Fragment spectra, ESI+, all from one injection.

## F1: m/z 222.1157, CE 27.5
53.0394|1.7, 55.0551|69.2 <C4H7+>, 58.9958|4.4 <C2H3S+>, 76.0222|1.9, 83.0861|100.0 <C6H11+>, 84.0896|1.0, 86.9906|5.2 <C3H3OS+>, 101.0965|12.3 <C6H13O+>, 105.0007|9.5 <C3H5O2S+>, 121.0645|2.8
122.0269|1.4, 130.0651|2.3, 149.0234|1.7, 159.0830|1.2, 162.0628|2.8, 176.0709|1.8, 204.0732|1.0, 205.0891|13.5 <C9H17O3S+>, 222.1150|1.8 <precursor>
Annotation: The ion is C9H20NO3S+.

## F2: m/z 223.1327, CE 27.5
55.0551|1.6, 67.0549|1.0, 79.0549|5.9 <C6H7+>, 81.0705|1.2, 93.0703|1.1, 95.0495|2.7, 95.0860|1.5, 101.0602|1.4, 103.0547|4.0 <C8H7+>, 105.0702|100.0 <C8H9+>
106.0735|1.4, 149.0233|2.7
Annotation: Ion C13H19O3+, likely [M+H]+ of C13H18O3; structure open.

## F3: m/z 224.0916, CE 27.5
79.0549|7.9 <C6H7+>, 91.0547|8.1 <C7H7+>, 94.0291|13.5 <C5H4NO+>, 95.0498|7.4 <C6H7O+>, 105.0340|8.6 <C7H5O+>, 107.0493|11.9 <C7H7O+>, 118.0654|14.8 <C8H8N+>, 133.0284|11.6 <C8H5O2+>, 135.0442|9.5 <C8H7O2+>, 137.0597|15.3 <C8H9O2+>
146.0600|35.8 <C9H8NO+>, 149.0233|75.9 <C8H5O3+>, 149.0471|11.6 <C8H7NO2+•>, 151.0390|10.2 <C8H7O3+>, 152.0708|14.2 <C8H10NO2+>, 162.0549|15.9 <C9H8NO2+>, 163.0390|39.4 <C9H7O3+>, 163.0620|9.6, 165.0548|29.8 <C9H9O3+>, 166.0498|48.3 <C8H8NO3+>
174.0550|73.0 <C10H8NO2+>, 178.0867|11.6 <C10H12NO2+>, 180.0657|11.5 <C9H10NO3+>, 181.0732|100.0 <C9H11NO3+•>, 192.0659|10.2 <C10H10NO3+>, 194.0814|25.9 <C10H12NO3+>, 206.0811|61.6 <C11H12NO3+>, 224.0930|56.2 <precursor>
Annotation: The ion is C11H14NO4+.

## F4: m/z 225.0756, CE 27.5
55.0551|7.1, 67.0549|11.1, 71.0499|9.8, 81.0705|32.8, 91.0547|66.9 <C7H7+>, 95.0496|12.1 <C6H7O+>, 95.0860|11.5, 99.0445|64.7, 105.0700|8.2, 107.0859|10.6
109.0652|7.1, 109.1015|11.2, 118.0413|8.6, 119.0493|69.8 <C8H7O+>, 119.0858|9.2, 121.1015|10.2, 123.0441|6.7 <C7H7O2+>, 123.0804|9.5, 137.0963|10.2, 147.0439|50.1 <C9H7O2+>
147.1168|7.3, 149.0233|7.7 <C8H5O3+>, 149.0961|12.9, 151.1116|6.7, 157.0395|6.6, 175.0389|84.1 <C10H7O3+>, 192.0415|27.7 <C10H8O4+•>, 207.0649|100.0 <C11H11O4+>
Annotation: C11H12O5, [M+H]+: Sinapic acid or an isomer (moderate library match). COc1cc(C=CC(=O)O)cc(OC)c1O. Class: Cinnamic acids and derivatives.

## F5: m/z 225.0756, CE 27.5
79.0549|8.4 <C6H7+>, 91.0546|5.7 <C7H7+>, 94.0417|2.6, 95.0497|4.8 <C6H7O+>, 109.0650|7.1 <C7H9O+>, 111.0444|3.0 <C6H7O2+>, 119.0496|5.1 <C8H7O+>, 122.0365|4.4 <C7H6O2+•>, 123.0442|3.7 <C7H7O2+>, 137.0596|3.4 <C8H9O2+>
139.0389|2.7 <C7H7O3+>, 147.0439|3.4 <C9H7O2+>, 149.0233|6.2 <C8H5O3+>, 151.0389|31.8 <C8H7O3+>, 164.0467|3.3 <C9H8O3+•>, 165.0545|4.7 <C9H9O3+>, 167.0339|5.9 <C8H7O4+>, 175.0387|6.1 <C10H7O3+>, 179.0338|8.8 <C9H7O4+>, 182.0577|5.6 <C9H10O4+•>
192.0416|3.2 <C10H8O4+•>, 193.0486|2.7, 195.0288|2.6 <C9H7O5+>, 195.0652|6.1 <C10H11O4+>, 197.0596|4.0, 207.0648|7.2 <C11H11O4+>, 210.0522|3.5 <C10H10O5+•>, 225.0755|100.0 <precursor>
Annotation: The ion is C11H13O5+.

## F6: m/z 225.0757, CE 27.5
53.0393|1.4 <C4H5+>, 66.0471|1.5, 77.0393|1.8 <C6H5+>, 79.0549|8.1 <C6H7+>, 94.0417|2.2 <C6H6O+•>, 95.0497|2.6 <C6H7O+>, 105.0339|1.5 <C7H5O+>, 109.0651|5.7 <C7H9O+>, 111.0446|2.2 <C6H7O2+>, 121.0287|2.2 <C7H5O2+>
122.0365|4.3 <C7H6O2+•>, 133.0285|2.6 <C8H5O2+>, 136.0520|2.6 <C8H8O2+•>, 137.0598|4.2 <C8H9O2+>, 139.0389|1.3 <C7H7O3+>, 149.0234|5.8 <C8H5O3+>, 150.0307|2.1 <C8H6O3+•>, 153.0547|1.3 <C8H9O3+>, 164.0468|4.1 <C9H8O3+•>, 165.0545|6.2 <C9H9O3+>
167.0336|7.3 <C8H7O4+>, 181.0493|1.4 <C9H9O4+>, 182.0574|5.2 <C9H10O4+•>, 193.0489|1.6 <C10H9O4+>, 195.0283|2.3 <C9H7O5+>, 195.0651|7.4 <C10H11O4+>, 210.0525|4.5 <C10H10O5+•>, 225.0756|100.0 <precursor>
Annotation: The ion is C11H13O5+.

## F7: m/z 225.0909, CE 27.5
165.0698|2.5, 168.0571|1.0, 178.0776|20.8 <C14H10+•>, 179.0854|100.0 <C14H11+>, 180.0887|2.6, 182.0724|1.3, 183.0803|18.1 <C13H11O+>, 192.0565|1.1, 207.0803|93.6 <C15H11O+>, 208.0835|2.7
225.0918|3.2 <precursor>
Annotation: C15H13O2+ fits the precursor and fragments; [M+H]+ of C15H12O2. Structure not assigned.

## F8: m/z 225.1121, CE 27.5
67.0550|18.4 <C5H7+>, 79.0549|17.9 <C6H7+>, 81.0705|19.9 <C6H9+>, 85.0290|27.8 <C4H5O2+>, 91.0547|54.6 <C7H7+>, 93.0704|22.4 <C7H9+>, 95.0860|32.2 <C7H11+>, 99.0445|18.8 <C5H7O2+>, 105.0702|59.3 <C8H9+>, 107.0859|22.0 <C8H11+>
117.0701|13.4 <C9H9+>, 119.0857|100.0 <C9H11+>, 121.1013|24.1 <C9H13+>, 123.0807|16.9 <C8H11O+>, 129.0700|20.7 <C10H9+>, 133.1011|45.3 <C10H13+>, 137.0960|14.8 <C9H13O+>, 143.0855|34.9 <C11H11+>, 147.0803|86.7 <C10H11O+>, 149.0959|15.7 <C10H13O+>
161.0598|13.4 <C10H9O2+>, 161.0960|48.9 <C11H13O+>, 163.1117|25.5 <C11H15O+>, 179.1067|14.8 <C11H15O2+>, 189.0907|23.7 <C12H13O2+>, 195.1014|22.2 <C11H15O3+>, 207.1013|90.0 <C12H15O3+>, 225.1120|41.2 <precursor>
Annotation: Ion C12H17O4+, likely [M+H]+ of C12H16O4; structure open.

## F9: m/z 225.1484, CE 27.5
55.0551|10.7 <C4H7+>, 67.0550|11.7 <C5H7+>, 69.0707|7.4 <C5H9+>, 71.0499|13.0 <C4H7O+>, 79.0548|9.4 <C6H7+>, 81.0705|41.3 <C6H9+>, 91.0546|11.8 <C7H7+>, 93.0706|7.8 <C7H9+>, 95.0860|20.1 <C7H11+>, 99.0445|100.0 <C5H7O2+>
105.0704|11.6 <C8H9+>, 107.0858|14.2 <C8H11+>, 109.0653|8.3 <C7H9O+>, 109.1014|17.6 <C8H13+>, 119.0492|7.1 <C8H7O+>, 119.0856|11.3 <C9H11+>, 121.1013|14.3 <C9H13+>, 123.0805|15.4 <C8H11O+>, 137.0960|14.0 <C9H13O+>, 137.1320|7.2 <C10H17+>
141.0910|9.1 <C8H13O2+>, 147.1170|14.6 <C11H15+>, 149.0957|12.7 <C10H13O+>, 151.1117|7.2 <C10H15O+>, 165.1276|8.8 <C11H17O+>, 189.1274|9.6 <C13H17O+>, 207.0647|8.9, 225.1484|11.3 <precursor>
Annotation: The ion is C13H21O3+.

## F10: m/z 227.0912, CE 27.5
65.0392|1.9, 75.0448|6.3 <C3H7O2+>, 79.0548|3.7, 81.0705|3.6, 91.0547|8.0 <C7H7+>, 95.0496|2.2, 107.0495|3.3, 109.0651|6.4 <C7H9O+>, 111.0444|2.8, 119.0497|2.2
121.0650|3.0, 123.0442|13.8 <C7H7O2+>, 125.0602|2.3, 137.0597|38.3 <C8H9O2+>, 139.0389|11.8 <C7H7O3+>, 139.0751|7.4 <C8H11O2+>, 152.0463|3.2, 153.0545|72.7 <C8H9O3+>, 154.0623|17.8 <C8H10O3+•>, 163.0392|2.0
165.0182|9.5 <C8H5O4+>, 165.0659|3.6, 167.0703|100.0 <C9H11O3+>, 177.0548|2.8, 180.0416|12.3 <C9H8O4+•>, 209.0812|2.5, 212.0677|23.0 <C10H12O5+•>, 227.0912|52.2 <precursor>
Annotation: Ion C11H15O5+, likely [M+H]+ of C11H14O5; structure open.

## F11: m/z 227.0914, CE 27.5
55.0551|3.3, 65.0393|2.4, 75.0448|6.6 <C3H7O2+>, 79.0550|4.6 <C6H7+>, 81.0705|4.9 <C6H9+>, 91.0548|10.1 <C7H7+>, 93.0705|2.5, 95.0496|2.8, 100.1125|22.8, 107.0495|3.6
109.0651|6.0 <C7H9O+>, 111.0442|2.9, 121.0650|4.2 <C8H9O+>, 123.0443|15.0 <C7H7O2+>, 137.0597|42.9 <C8H9O2+>, 139.0390|12.4 <C7H7O3+>, 139.0753|8.8 <C8H11O2+>, 149.0597|2.3, 152.0467|3.5, 153.0546|82.4 <C8H9O3+>
154.0624|17.4 <C8H10O3+•>, 165.0183|12.3 <C8H5O4+>, 165.0662|4.1, 167.0703|100.0 <C9H11O3+>, 180.0417|14.5 <C9H8O4+•>, 209.1646|3.7, 212.0677|19.4 <C10H12O5+•>, 227.0912|45.2 <precursor>
Annotation: Ion C11H15O5+, likely [M+H]+ of C11H14O5; structure open.

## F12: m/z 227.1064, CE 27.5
100.1123|0.6, 141.0698|0.8 <C11H9+>, 155.0851|1.2 <C12H11+>, 156.0929|0.5, 165.0691|0.6, 166.0781|0.7, 169.0646|2.7 <C12H9O+>, 174.0677|0.5, 183.0807|1.0 <C13H11O+>, 184.0519|1.4
184.0880|3.8 <C13H12O+•>, 194.0724|1.4, 197.0595|5.0 <C13H9O2+>, 199.0391|0.5, 211.0751|16.8 <C14H11O2+>, 212.0828|15.0 <C14H12O2+•>, 225.0905|2.0, 227.1063|100.0 <precursor>
Annotation: The ion is C15H15O2+.

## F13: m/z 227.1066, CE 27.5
141.0699|0.6, 153.0699|0.6, 155.0853|0.9 <C12H11+>, 156.0932|0.5, 165.0701|0.7 <C13H9+>, 166.0774|0.8, 169.0647|2.8 <C12H9O+>, 183.0802|1.0 <C13H11O+>, 184.0517|1.4, 184.0880|3.8 <C13H12O+•>
194.0726|1.2, 197.0596|4.6 <C13H9O2+>, 199.0390|0.5, 211.0752|16.6 <C14H11O2+>, 212.0829|13.8 <C14H12O2+•>, 225.0911|2.3, 227.1064|100.0 <precursor>
Annotation: The ion is C15H15O2+.

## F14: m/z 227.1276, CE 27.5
55.0551|40.1 <C4H7+>, 67.0549|22.9 <C5H7+>, 69.0706|30.4 <C5H9+>, 79.0549|51.3 <C6H7+>, 81.0705|24.3 <C6H9+>, 83.0497|54.2 <C5H7O+>, 91.0547|22.1 <C7H7+>, 93.0704|63.6 <C7H9+>, 95.0497|21.9 <C6H7O+>, 95.0859|18.3 <C7H11+>
97.0288|35.0 <C5H5O2+>, 105.0702|28.4 <C8H9+>, 107.0496|28.4 <C7H7O+>, 107.0859|41.0 <C8H11+>, 111.0444|100.0 <C6H7O2+>, 121.0649|24.1 <C8H9O+>, 121.1013|65.1 <C9H13+>, 125.0966|19.7 <C8H13O+>, 131.0856|48.9 <C10H11+>, 145.1011|25.4 <C11H13+>
149.0960|57.7 <C10H13O+>, 153.0547|17.6 <C8H9O3+>, 163.1117|37.3 <C11H15O+>, 167.0702|21.8 <C9H11O3+>, 167.1066|53.8 <C10H15O2+>, 191.1064|23.2 <C12H15O2+>, 209.1170|71.6 <C12H17O3+>, 227.1277|77.1 <precursor>
Annotation: Ion C12H19O4+, likely [M+H]+ of C12H18O4; structure open.
Ranked candidates for C12H18O4 [M+H]+: 5-[4-(5-oxooxolan-2-yl)butyl]oxolan-2-one, O=C1CCC(CCCCC2CCC(=O)O2)O1 0.11 | not listed 0.89

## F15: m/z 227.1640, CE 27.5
69.0706|12.7 <C5H9+>, 71.0499|26.9 <C4H7O+>, 79.0547|10.8 <C6H7+>, 81.0705|16.9 <C6H9+>, 85.0654|20.1 <C5H9O+>, 93.0704|29.8 <C7H9+>, 95.0496|100.0 <C6H7O+>, 95.0860|17.4 <C7H11+>, 97.0653|17.3 <C6H9O+>, 99.0445|11.4 <C5H7O2+>
99.0809|35.1 <C6H11O+>, 105.0701|14.1 <C8H9+>, 107.0859|26.6 <C8H11+>, 109.0651|20.2 <C7H9O+>, 109.1014|11.4 <C8H13+>, 119.0857|11.0 <C9H11+>, 121.1013|23.1 <C9H13+>, 127.0755|16.0 <C7H11O2+>, 131.0857|13.6 <C10H11+>, 133.1012|39.9 <C10H13+>
139.1117|14.0 <C9H15O+>, 147.1168|10.5 <C11H15+>, 153.0909|26.6 <C9H13O2+>, 171.1015|11.4 <C9H15O3+>, 173.1326|14.5 <C13H17+>, 191.1430|12.6 <C13H19O+>, 209.1534|12.9 <C13H21O2+>, 227.1639|39.1 <precursor>
Annotation: Ion C13H23O3+, likely [M+H]+ of C13H22O3; structure open.

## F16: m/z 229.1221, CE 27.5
128.0617|1.1, 129.0696|1.3, 141.0696|2.1 <C11H9+>, 142.0776|7.7 <C11H10+•>, 143.0856|5.0 <C11H11+>, 153.0695|2.8 <C12H9+>, 155.0852|3.3 <C12H11+>, 156.0934|5.1 <C12H12+•>, 157.1011|7.3 <C12H13+>, 168.0933|8.6 <C13H12+•>
171.0802|5.3 <C12H11O+>, 171.1167|4.2 <C13H15+>, 173.0961|3.4 <C12H13O+>, 181.0643|2.3 <C13H9O+>, 183.0802|1.4, 183.1166|10.1 <C14H15+>, 184.0882|2.9, 185.0959|11.6 <C13H13O+>, 186.1037|13.7 <C13H14O+•>, 196.0880|4.8 <C14H12O+•>
199.0750|1.6, 199.1115|15.1 <C14H15O+>, 201.0911|6.4 <C13H13O2+>, 201.1272|45.6 <C14H17O+>, 202.1303|1.3, 211.1115|8.0 <C15H15O+>, 214.0989|4.3, 229.1221|100.0 <precursor>
Annotation: The ion is C15H17O2+.

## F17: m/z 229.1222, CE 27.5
69.0341|0.7 <C4H5O+>, 81.0340|2.0 <C5H5O+>, 91.0547|1.0 <C7H7+>, 105.0700|1.0 <C8H9+>, 109.0286|0.8 <C6H5O2+>, 127.0392|1.7, 128.0621|1.7 <C10H8+•>, 129.0700|2.1 <C10H9+>, 131.0856|1.9 <C10H11+>, 141.0699|1.5 <C11H9+>
142.0777|4.2 <C11H10+•>, 143.0857|2.8 <C11H11+>, 153.0697|8.3 <C12H9+>, 154.0776|1.4 <C12H10+•>, 155.0855|4.5 <C12H11+>, 157.1014|1.8 <C12H13+>, 159.0808|1.7 <C11H11O+>, 165.0700|1.2 <C13H9+>, 166.0773|1.2 <C13H10+•>, 167.0859|2.9 <C13H11+>
168.0933|8.7 <C13H12+•>, 178.0780|0.8, 183.1168|6.3 <C14H15+>, 185.0959|3.7 <C13H13O+>, 196.0885|2.3 <C14H12O+•>, 201.1270|0.9 <C14H17O+>, 211.1116|8.8 <C15H15O+>, 229.1222|100.0 <precursor>
Annotation: The ion is C15H17O2+.

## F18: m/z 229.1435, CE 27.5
55.0550|8.0 <C4H7+>, 57.0344|17.3 <C3H5O+>, 57.0706|1.9, 59.0500|5.9 <C3H7O+>, 65.0393|1.6, 67.0550|100.0 <C5H7+>, 68.0584|1.1, 69.0707|2.4, 71.0499|4.2 <C4H7O+>, 79.0548|2.2
81.0705|12.2 <C6H9+>, 83.0861|6.1 <C6H11+>, 85.0655|2.7, 91.0548|5.0 <C7H7+>, 93.0702|2.9, 95.0861|4.4 <C7H11+>, 107.0858|2.1, 109.1015|81.1 <C8H13+>, 110.1049|1.5, 111.0811|3.3
119.0858|4.3 <C9H11+>, 137.0961|3.7, 155.0861|1.0, 155.1062|5.1 <C9H15O2+>, 173.1172|23.0 <C9H17O3+>, 229.1429|25.9 <precursor>
Annotation: Ion C12H21O4+, likely [M+H]+ of C12H20O4; structure open.

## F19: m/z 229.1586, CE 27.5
55.0550|1.0, 107.0494|6.9 <C7H7O+>, 117.0700|1.5, 121.0650|2.1, 131.0491|1.9, 131.0855|1.1, 133.0647|5.8 <C9H9O+>, 141.0698|3.5, 145.0647|31.2 <C10H9O+>, 146.0729|1.5
149.0960|1.3, 154.0777|3.5, 155.0604|1.2, 157.0649|1.4, 158.0724|2.7, 159.0803|9.4 <C11H11O+>, 169.1011|5.3 <C13H13+>, 173.0960|2.2, 185.0960|2.3, 186.1038|4.1
187.1116|100.0 <C13H15O+>, 188.1155|2.2, 197.1072|8.0, 201.1269|1.0, 229.1585|51.8 <precursor>
Annotation: The ion is C16H21O+.

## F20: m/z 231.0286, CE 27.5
69.0342|0.5, 77.0391|0.5, 91.0547|2.9, 95.0495|1.0, 103.0546|9.6, 111.0441|0.6, 119.0493|2.1, 129.0337|2.5, 131.0488|2.0 <C9H7O+>, 147.0439|14.0 <C9H7O2+>
157.0282|2.0, 157.0398|0.7, 157.0646|0.7, 159.0438|0.6 <C10H7O2+>, 162.0311|0.6, 175.0389|41.1 <C10H7O3+>, 175.0726|1.7, 176.0422|0.9, 185.0231|1.4, 187.0389|3.3 <C11H7O3+>
193.0499|0.5, 203.0338|6.0 <C11H7O4+>, 231.0287|100.0 <precursor>
Annotation: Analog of Bergaptol (O=c1ccc2c(O)c3ccoc3cc2o1); mass difference +27.9949, +CO. 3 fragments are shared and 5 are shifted. Formula C12H6O5, [M+H]+. The scaffold is a hypothesis.
